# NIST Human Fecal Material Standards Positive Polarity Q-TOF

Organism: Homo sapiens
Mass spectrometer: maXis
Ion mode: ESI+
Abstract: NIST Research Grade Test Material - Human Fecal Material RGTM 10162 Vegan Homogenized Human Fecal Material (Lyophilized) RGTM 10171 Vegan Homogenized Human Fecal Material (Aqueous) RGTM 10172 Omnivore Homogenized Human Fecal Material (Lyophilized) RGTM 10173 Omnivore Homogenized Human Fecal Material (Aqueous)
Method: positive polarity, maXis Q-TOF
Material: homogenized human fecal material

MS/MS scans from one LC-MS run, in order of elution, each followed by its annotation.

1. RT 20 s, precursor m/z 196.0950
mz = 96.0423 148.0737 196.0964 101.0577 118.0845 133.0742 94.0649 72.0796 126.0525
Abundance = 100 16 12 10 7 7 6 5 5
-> Composition C10H14NO3+; not identified further.
Peaks:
- 72.0796 = C4H10N+
- 94.0649 = C6H8N+
- 96.0423 = C5H6NO+
- 101.0577 = C5H9O2+ (loss of C5H5NO)
- 126.0525 = C6H8NO2+ (loss of C4H6O)
- 148.0737 = C9H10NO+ (loss of CH4O2)
- 196.0964 = precursor

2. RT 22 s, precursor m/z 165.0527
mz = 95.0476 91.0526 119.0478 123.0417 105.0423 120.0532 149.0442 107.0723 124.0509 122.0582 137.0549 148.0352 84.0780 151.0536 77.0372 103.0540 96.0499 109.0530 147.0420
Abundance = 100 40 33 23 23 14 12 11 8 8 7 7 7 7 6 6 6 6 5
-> Composition C9H9O3+; not identified further.
Peaks:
- 77.0372 = C6H5+ (loss of C3H4O3)
- 91.0526 = C7H7+ (loss of C2H2O3)
- 95.0476 = C6H7O+ (loss of C3H2O2)
- 103.0540 = C8H7+ (loss of CH2O3)
- 119.0478 = C8H7O+ (loss of CH2O2)
- 123.0417 = C7H7O2+ (loss of C2H2O)
- 147.0420 = C9H7O2+ (loss of H2O)

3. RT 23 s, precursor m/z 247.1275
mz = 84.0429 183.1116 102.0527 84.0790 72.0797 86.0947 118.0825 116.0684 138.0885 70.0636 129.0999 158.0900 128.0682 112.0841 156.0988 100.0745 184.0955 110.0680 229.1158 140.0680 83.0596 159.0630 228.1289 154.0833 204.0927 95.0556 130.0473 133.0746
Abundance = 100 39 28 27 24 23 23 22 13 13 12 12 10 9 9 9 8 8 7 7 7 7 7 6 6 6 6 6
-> C10H19N2O5+; most likely C10H18N2O5 as [M+H]+. No structure assigned. Class: Carboxylic acids and derivatives.
Peaks:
- 70.0636 = C4H8N+
- 72.0797 = C4H10N+
- 83.0596 = C4H7N2+
- 84.0429 = C4H6NO+
- 84.0790 = C5H10N+
- 86.0947 = C5H12N+
- 100.0745 = C5H10NO+
- 102.0527 = C4H8NO2+
- 116.0684 = C5H10NO2+
- 128.0682 = C6H10NO2+
- 129.0999 = C6H13N2O+
- 130.0473 = C5H8NO3+
- 133.0746 = C8H9N2+
- 138.0885 = C8H12NO+
- 140.0680 = C7H10NO2+
- 154.0833 = C8H12NO2+ (loss of C2H7NO3)
- 156.0988 = C8H14NO2+ (loss of C2H5NO3)
- 159.0630 = C7H11O4+ (loss of C3H8N2O)
- 183.1116 = C9H15N2O2+ (loss of CH2O2 + H2O)
- 184.0955 = C9H14NO3+ (loss of CH5NO2)
- 229.1158 = C10H17N2O4+ (loss of H2O)
Chance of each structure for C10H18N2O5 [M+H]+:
- H-glu-val-oh, CC(C)C(NC(=O)C(N)CCC(=O)O)C(=O)O, p=46%
- gamma-glutamylvaline, CC(C)C(NC(=O)CCC(N)C(=O)O)C(=O)O, p=6%
- other, p=48%

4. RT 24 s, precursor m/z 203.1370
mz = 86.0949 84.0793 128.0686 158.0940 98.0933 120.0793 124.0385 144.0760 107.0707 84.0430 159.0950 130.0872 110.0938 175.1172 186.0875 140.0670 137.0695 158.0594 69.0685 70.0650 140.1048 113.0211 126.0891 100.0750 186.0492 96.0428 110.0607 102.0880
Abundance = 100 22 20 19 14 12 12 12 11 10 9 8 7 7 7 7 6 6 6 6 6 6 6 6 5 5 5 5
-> Composition C9H19N2O3+; not identified further.
Peaks:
- 69.0685 = C5H9+
- 70.0650 = C4H8N+
- 84.0430 = C4H6NO+
- 84.0793 = C5H10N+
- 86.0949 = C5H12N+
- 96.0428 = C5H6NO+
- 100.0750 = C5H10NO+
- 107.0707 = C4H11O3+ (loss of C5H8N2)
- 110.0938 = C7H12N+ (loss of C2H7NO3)
- 120.0793 = C8H10N+ (loss of CH9NO3)
- 126.0891 = C7H12NO+ (loss of C2H7NO2)
- 128.0686 = C6H10NO2+ (loss of C3H9NO)
- 137.0695 = C7H9N2O+ (loss of C2H10O2)
- 140.1048 = C8H14NO+ (loss of CH5NO2)

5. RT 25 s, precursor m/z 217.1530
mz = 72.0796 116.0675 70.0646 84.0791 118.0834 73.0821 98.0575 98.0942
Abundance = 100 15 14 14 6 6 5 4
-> C10H21N2O3+; most likely C10H20N2O3 as [M+H]+. No structure assigned. Class: Carboxylic acids and derivatives.
Peaks:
- 70.0646 = C4H8N+
- 72.0796 = C4H10N+
- 84.0791 = C5H10N+
- 98.0575 = C5H8NO+
- 98.0942 = C6H12N+
Chance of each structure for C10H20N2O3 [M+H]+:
- Valylvaline, CC(C)C(N)C(=O)NC(C(=O)O)C(C)C, p=16%
- other, p=84%

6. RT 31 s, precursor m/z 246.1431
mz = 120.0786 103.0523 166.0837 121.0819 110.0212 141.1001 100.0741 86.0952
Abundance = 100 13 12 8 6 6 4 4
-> C10H20N3O4+; most likely C10H19N3O4 as [M+H]+. No structure assigned. Class: Carboxylic acids and derivatives.
Peaks:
- 86.0952 = C5H12N+
- 100.0741 = C5H10NO+
- 103.0523 = C8H7+
- 110.0212 = C5H4NO2+
- 120.0786 = C8H10N+
- 141.1001 = C7H13N2O+
- 166.0837 = C9H12NO2+ (loss of CH8N2O2)
Chance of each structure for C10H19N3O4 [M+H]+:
- Asn-Leu, CC(C)CC(NC(=O)C(N)CC(N)=O)C(=O)O, p=27%
- other, p=73%

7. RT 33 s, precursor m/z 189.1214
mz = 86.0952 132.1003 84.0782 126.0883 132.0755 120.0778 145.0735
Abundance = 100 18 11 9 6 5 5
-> C8H17N2O3+; most likely C8H16N2O3 as [M+H]+. No structure assigned. Class: Carboxylic acids and derivatives.
Peaks:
- 86.0952 = C5H12N+
- 132.1003 = C6H14NO2+ (loss of C2H3NO)
Chance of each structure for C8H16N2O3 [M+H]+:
- Gly-Ile, CCC(C)C(NC(=O)CN)C(=O)O, p=15%
- Gly-Leu, CC(C)CC(NC(=O)CN)C(=O)O, p=12%
- other, p=73%

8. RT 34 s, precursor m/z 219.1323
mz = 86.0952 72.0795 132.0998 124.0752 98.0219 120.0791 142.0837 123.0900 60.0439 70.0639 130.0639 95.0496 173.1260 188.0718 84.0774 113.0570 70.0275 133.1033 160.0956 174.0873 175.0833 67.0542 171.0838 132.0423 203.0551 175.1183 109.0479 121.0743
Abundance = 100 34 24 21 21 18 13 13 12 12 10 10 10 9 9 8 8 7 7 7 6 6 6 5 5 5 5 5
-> C9H19N2O4+; most likely C9H18N2O4 as [M+H]+. No structure assigned. Class: Carboxylic acids and derivatives.
Peaks:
- 60.0439 = C2H6NO+
- 67.0542 = C5H7+
- 70.0275 = C3H4NO+
- 70.0639 = C4H8N+
- 72.0795 = C4H10N+
- 86.0952 = C5H12N+
- 95.0496 = C6H7O+
- 98.0219 = C4H4NO2+
- 109.0479 = C3H9O4+
- 113.0570 = C6H9O2+
- 120.0791 = C8H10N+ (loss of CH9NO4)
- 121.0743 = C7H9N2+ (loss of C2H10O4)
- 123.0900 = C7H11N2+ (loss of C2H8O4)
- 124.0752 = C7H10NO+ (loss of C2H9NO3)
- 130.0639 = C9H8N+ (loss of H11NO4)
- 132.0998 = C6H14NO2+ (loss of C3H5NO2)
- 142.0837 = C7H12NO2+ (loss of C2H7NO2)
- 160.0956 = C7H14NO3+ (loss of C2H5NO)
- 173.1260 = C8H17N2O2+ (loss of CH2O2)

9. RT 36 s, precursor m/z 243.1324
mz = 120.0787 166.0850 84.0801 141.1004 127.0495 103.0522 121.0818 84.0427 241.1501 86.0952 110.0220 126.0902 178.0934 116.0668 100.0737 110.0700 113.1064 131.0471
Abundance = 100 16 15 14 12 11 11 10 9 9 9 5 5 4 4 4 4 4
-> Composition C11H19N2O4+; not identified further. Class: Carboxylic acids and derivatives.
Peaks:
- 84.0427 = C4H6NO+
- 84.0801 = C5H10N+
- 86.0952 = C5H12N+
- 100.0737 = C5H10NO+
- 103.0522 = C8H7+
- 110.0220 = C5H4NO2+
- 113.1064 = C6H13N2+
- 120.0787 = C8H10N+
- 126.0902 = C7H12NO+
- 127.0495 = C5H7N2O2+
- 131.0471 = C9H7O+
- 141.1004 = C7H13N2O+
- 166.0850 = C9H12NO2+ (loss of C2H7NO2)

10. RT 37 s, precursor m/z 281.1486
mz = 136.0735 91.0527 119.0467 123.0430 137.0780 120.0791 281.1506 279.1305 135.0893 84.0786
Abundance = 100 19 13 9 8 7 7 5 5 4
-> C14H21N2O4+; most likely C14H20N2O4 as [M+H]+. No structure assigned. Class: Carboxylic acids and derivatives.
Peaks:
- 84.0786 = C5H10N+
- 91.0527 = C7H7+
- 119.0467 = C8H7O+
- 120.0791 = C8H10N+
- 123.0430 = C7H7O2+
- 135.0893 = C8H11N2+
- 136.0735 = C8H10NO+
Chance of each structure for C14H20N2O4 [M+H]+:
- CCCC(N)C(=O)NC(Cc1ccc(O)cc1)C(=O)O, p=11%
- Tyrosyl-Valine, CC(C)C(NC(=O)C(N)Cc1ccc(O)cc1)C(=O)O, p=5%
- CCC(CN)C(=O)NC(Cc1ccc(O)cc1)C(=O)O, p=3%
- other, p=81%

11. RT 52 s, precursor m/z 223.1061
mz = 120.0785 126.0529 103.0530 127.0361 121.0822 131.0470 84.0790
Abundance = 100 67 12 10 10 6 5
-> C11H15N2O3+; most likely C11H14N2O3 as [M+H]+. No structure assigned. Class: Carboxylic acids and derivatives.
Peaks:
- 84.0790 = C5H10N+
- 103.0530 = C8H7+
- 120.0785 = C8H10N+
- 126.0529 = C6H8NO2+ (loss of C5H7NO)
- 127.0361 = C6H7O3+ (loss of C5H8N2)
- 131.0470 = C9H7O+ (loss of C2H8N2O2)
Chance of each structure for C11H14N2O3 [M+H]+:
- Glycyl-phenylalanine, NCC(=O)NC(Cc1ccccc1)C(=O)O, p=43%
- other, p=57%

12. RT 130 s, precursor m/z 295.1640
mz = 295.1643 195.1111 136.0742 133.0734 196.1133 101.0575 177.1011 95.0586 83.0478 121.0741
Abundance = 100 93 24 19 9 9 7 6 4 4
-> Composition C15H23N2O4+; not identified further.
Peaks:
- 83.0478 = C5H7O+
- 95.0586 = C5H7N2+
- 101.0575 = C5H9O2+
- 121.0741 = C7H9N2+
- 133.0734 = C8H9N2+
- 136.0742 = C8H10NO+
- 177.1011 = C10H13N2O+
- 195.1111 = C10H15N2O2+
- 295.1643 = precursor

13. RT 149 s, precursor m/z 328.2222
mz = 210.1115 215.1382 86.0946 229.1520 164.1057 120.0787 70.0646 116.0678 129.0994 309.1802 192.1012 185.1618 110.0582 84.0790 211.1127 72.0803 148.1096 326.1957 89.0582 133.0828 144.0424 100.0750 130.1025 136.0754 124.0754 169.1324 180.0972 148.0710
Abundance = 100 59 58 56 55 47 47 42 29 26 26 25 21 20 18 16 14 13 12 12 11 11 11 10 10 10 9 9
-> C16H30N3O4+; most likely C16H29N3O4 as [M+H]+. No structure assigned.
Peaks:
- 70.0646 = C4H8N+
- 72.0803 = C4H10N+
- 84.0790 = C5H10N+
- 86.0946 = C5H12N+
- 100.0750 = C5H10NO+
- 110.0582 = C6H8NO+
- 120.0787 = C8H10N+
- 124.0754 = C7H10NO+
- 129.0994 = C6H13N2O+
- 136.0754 = C8H10NO+
- 144.0424 = C9H6NO+
- 148.0710 = C4H10N3O3+
- 148.1096 = C10H14N+
- 164.1057 = C10H14NO+
- 169.1324 = C9H17N2O+
- 180.0972 = C5H14N3O4+
- 185.1618 = C10H21N2O+
- 210.1115 = C11H16NO3+
- 215.1382 = C10H19N2O3+
- 229.1520 = C11H21N2O3+ (loss of C5H9NO)

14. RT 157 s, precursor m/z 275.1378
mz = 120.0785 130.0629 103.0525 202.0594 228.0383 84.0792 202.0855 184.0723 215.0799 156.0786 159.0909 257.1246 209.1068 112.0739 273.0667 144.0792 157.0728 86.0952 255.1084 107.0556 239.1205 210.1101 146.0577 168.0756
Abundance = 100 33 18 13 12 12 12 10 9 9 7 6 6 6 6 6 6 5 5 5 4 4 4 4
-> C15H19N2O3+; most likely C15H18N2O3 as [M+H]+. No structure assigned.
Peaks:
- 84.0792 = C5H10N+
- 86.0952 = C5H12N+
- 103.0525 = C8H7+
- 112.0739 = C6H10NO+
- 120.0785 = C8H10N+
- 130.0629 = C9H8N+
- 144.0792 = C10H10N+
- 146.0577 = C9H8NO+
- 156.0786 = C11H10N+
- 159.0909 = C10H11N2+
- 184.0723 = C12H10NO+ (loss of C3H9NO2)
- 202.0855 = C12H12NO2+ (loss of C3H7NO)
- 209.1068 = C14H13N2+ (loss of CH6O3)
- 210.1101 = C11H16NO3+ (loss of C4H3N)
- 215.0799 = C12H11N2O2+ (loss of C3H8O)
- 257.1246 = C15H17N2O2+ (loss of H2O)

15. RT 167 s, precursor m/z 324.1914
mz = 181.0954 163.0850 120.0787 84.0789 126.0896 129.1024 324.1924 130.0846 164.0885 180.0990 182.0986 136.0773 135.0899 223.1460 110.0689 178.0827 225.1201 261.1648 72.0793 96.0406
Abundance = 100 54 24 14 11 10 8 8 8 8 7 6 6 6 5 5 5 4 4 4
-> Formula only (level 4): C16H25N3O4, [M+H]+.
Peaks:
- 72.0793 = C4H10N+
- 84.0789 = C5H10N+
- 110.0689 = C5H8N3+
- 120.0787 = C8H10N+
- 126.0896 = C7H12NO+
- 129.1024 = C6H13N2O+
- 130.0846 = C6H12NO2+
- 135.0899 = C8H11N2+
- 163.0850 = C9H11N2O+
- 180.0990 = C10H14NO2+
- 181.0954 = C9H13N2O2+
- 225.1201 = C11H17N2O3+ (loss of C5H9NO)
- 324.1924 = precursor

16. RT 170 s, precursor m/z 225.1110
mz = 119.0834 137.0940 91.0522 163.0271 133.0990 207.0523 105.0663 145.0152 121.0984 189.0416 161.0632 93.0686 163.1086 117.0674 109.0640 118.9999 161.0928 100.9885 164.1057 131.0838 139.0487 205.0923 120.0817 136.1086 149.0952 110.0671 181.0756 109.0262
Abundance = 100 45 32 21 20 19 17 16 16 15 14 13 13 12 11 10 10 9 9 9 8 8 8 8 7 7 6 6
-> Composition C12H17O4+; not identified further.
Peaks:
- 91.0522 = C7H7+
- 93.0686 = C7H9+
- 109.0262 = C6H5O2+
- 109.0640 = C7H9O+
- 117.0674 = C9H9+
- 119.0834 = C9H11+
- 131.0838 = C10H11+ (loss of C2H6O4)
- 133.0990 = C10H13+ (loss of C2H4O4)
- 137.0940 = C9H13O+ (loss of C3H4O3)
- 149.0952 = C10H13O+ (loss of C2H4O3)
- 163.1086 = C11H15O+ (loss of CH2O3)

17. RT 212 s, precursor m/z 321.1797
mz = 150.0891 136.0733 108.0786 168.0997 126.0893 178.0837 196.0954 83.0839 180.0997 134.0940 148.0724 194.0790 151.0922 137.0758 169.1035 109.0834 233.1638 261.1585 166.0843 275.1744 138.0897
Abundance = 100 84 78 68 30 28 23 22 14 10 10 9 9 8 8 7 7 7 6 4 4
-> C17H25N2O4+; most likely C17H24N2O4 as [M+H]+. No structure assigned.
Peaks:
- 83.0839 = C6H11+
- 108.0786 = C7H10N+
- 126.0893 = C7H12NO+
- 134.0940 = C9H12N+
- 136.0733 = C8H10NO+
- 138.0897 = C8H12NO+
- 150.0891 = C9H12NO+
- 166.0843 = C9H12NO2+
- 168.0997 = C9H14NO2+
- 178.0837 = C10H12NO2+
- 180.0997 = C10H14NO2+
- 194.0790 = C10H12NO3+
- 196.0954 = C10H14NO3+
- 233.1638 = C14H21N2O+ (loss of C3H4O3)
- 261.1585 = C15H21N2O2+ (loss of C2H4O2)
- 275.1744 = C16H23N2O2+ (loss of CH2O2)

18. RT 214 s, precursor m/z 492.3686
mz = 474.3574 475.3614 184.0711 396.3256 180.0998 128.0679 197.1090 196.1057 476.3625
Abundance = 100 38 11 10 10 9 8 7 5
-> C29H50NO5+; most likely C29H49NO5 as [M+H]+. No structure assigned.
Peaks:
- 128.0679 = C6H10NO2+
- 180.0998 = C10H14NO2+
- 396.3256 = C27H42NO+ (loss of C2H8O4)
- 474.3574 = C29H48NO4+ (loss of H2O)

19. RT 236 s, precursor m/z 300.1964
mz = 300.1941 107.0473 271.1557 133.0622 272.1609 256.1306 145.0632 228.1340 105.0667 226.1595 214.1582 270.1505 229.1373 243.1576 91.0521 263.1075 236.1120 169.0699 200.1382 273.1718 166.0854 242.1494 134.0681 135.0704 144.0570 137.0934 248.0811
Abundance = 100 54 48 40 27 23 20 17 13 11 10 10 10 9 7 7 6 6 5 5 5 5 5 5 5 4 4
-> Composition C19H26NO2+; not identified further.
Peaks:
- 91.0521 = C7H7+
- 107.0473 = C7H7O+
- 133.0622 = C9H9O+
- 137.0934 = C9H13O+
- 145.0632 = C10H9O+
- 166.0854 = C9H12NO2+
- 214.1582 = C15H20N+ (loss of C4H6O2)
- 228.1340 = C15H18NO+ (loss of C4H8O)
- 242.1494 = C16H20NO+ (loss of C3H6O)
- 256.1306 = C16H18NO2+ (loss of C3H8)
- 272.1609 = C17H22NO2+ (loss of C2H4)
- 300.1941 = precursor

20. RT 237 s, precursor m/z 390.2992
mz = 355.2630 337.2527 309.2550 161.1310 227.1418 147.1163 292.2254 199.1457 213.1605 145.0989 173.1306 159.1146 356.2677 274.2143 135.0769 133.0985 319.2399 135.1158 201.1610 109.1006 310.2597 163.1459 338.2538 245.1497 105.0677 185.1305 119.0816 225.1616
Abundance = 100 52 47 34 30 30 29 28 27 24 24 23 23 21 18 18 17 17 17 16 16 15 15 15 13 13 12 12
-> C24H40NO3+; most likely C24H39NO3 as [M+H]+. No structure assigned. Class: Steroids and steroid derivatives.
Peaks:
- 105.0677 = C8H9+
- 109.1006 = C8H13+
- 133.0985 = C10H13+
- 135.1158 = C10H15+
- 145.0989 = C11H13+
- 147.1163 = C11H15+
- 159.1146 = C12H15+
- 161.1310 = C12H17+
- 163.1459 = C12H19+
- 173.1306 = C13H17+
- 185.1305 = C14H17+
- 199.1457 = C15H19+
- 201.1610 = C15H21+
- 213.1605 = C16H21+
- 245.1497 = C16H21O2+
- 274.2143 = C18H28NO+
- 292.2254 = C18H30NO2+ (loss of C6H10O)
- 309.2550 = C23H33+ (loss of CH7NO3)
- 319.2399 = C24H31+ (loss of H9NO3)
- 337.2527 = C24H33O+ (loss of 2 H2O + NH3)
- 355.2630 = C24H35O2+ (loss of H2O + NH3)

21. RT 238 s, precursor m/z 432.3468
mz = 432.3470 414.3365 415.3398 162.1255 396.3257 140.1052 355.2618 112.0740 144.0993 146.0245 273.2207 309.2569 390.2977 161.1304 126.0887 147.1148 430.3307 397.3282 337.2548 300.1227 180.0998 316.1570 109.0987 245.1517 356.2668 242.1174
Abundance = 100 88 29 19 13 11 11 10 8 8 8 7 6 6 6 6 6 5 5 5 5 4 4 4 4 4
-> C27H46NO3+; most likely C27H45NO3 as [M+H]+. No structure assigned. Class: Steroids and steroid derivatives.
Peaks:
- 109.0987 = C8H13+
- 112.0740 = C6H10NO+
- 126.0887 = C7H12NO+
- 140.1052 = C8H14NO+
- 144.0993 = C7H14NO2+
- 147.1148 = C11H15+
- 161.1304 = C12H17+
- 162.1255 = C11H16N+
- 180.0998 = C10H14NO2+
- 245.1517 = C16H21O2+
- 273.2207 = C19H29O+
- 355.2618 = C24H35O2+ (loss of C3H11NO)
- 390.2977 = C24H40NO3+ (loss of C3H6)
- 396.3257 = C27H42NO+ (loss of 2 H2O)
- 414.3365 = C27H44NO2+ (loss of H2O)
- 432.3470 = precursor

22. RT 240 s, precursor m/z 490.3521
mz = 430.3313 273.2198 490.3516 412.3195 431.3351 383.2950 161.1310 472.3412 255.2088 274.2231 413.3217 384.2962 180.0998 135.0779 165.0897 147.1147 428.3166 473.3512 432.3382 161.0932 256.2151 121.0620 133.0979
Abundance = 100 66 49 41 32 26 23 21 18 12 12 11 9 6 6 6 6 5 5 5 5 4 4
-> C29H48NO5+; most likely C29H47NO5 as [M+H]+. No structure assigned. Class: Steroids and steroid derivatives.
Peaks:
- 135.0779 = C9H11O+
- 147.1147 = C11H15+
- 161.0932 = C11H13O+
- 161.1310 = C12H17+
- 165.0897 = C10H13O2+
- 180.0998 = C10H14NO2+
- 255.2088 = C19H27+
- 273.2198 = C19H29O+
- 412.3195 = C27H42NO2+ (loss of C2H6O3)
- 430.3313 = C27H44NO3+ (loss of C2H4O2)
- 472.3412 = C29H46NO4+ (loss of H2O)
- 490.3516 = precursor
Chance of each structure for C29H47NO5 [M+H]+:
- CC(=O)OC1CC(CO)CNC12OC1CC3C4CCC5CC(O)CCC5(C)C4CCC3(C)C1C2C (in silico), p=15%
- CC(=O)OC1CCC2(C)C(CCC3C2CCC2(C)C3CC3OC4(NCC(CO)CC4O)C(C)C32)C1 (in silico), p=3%
- other, p=82%
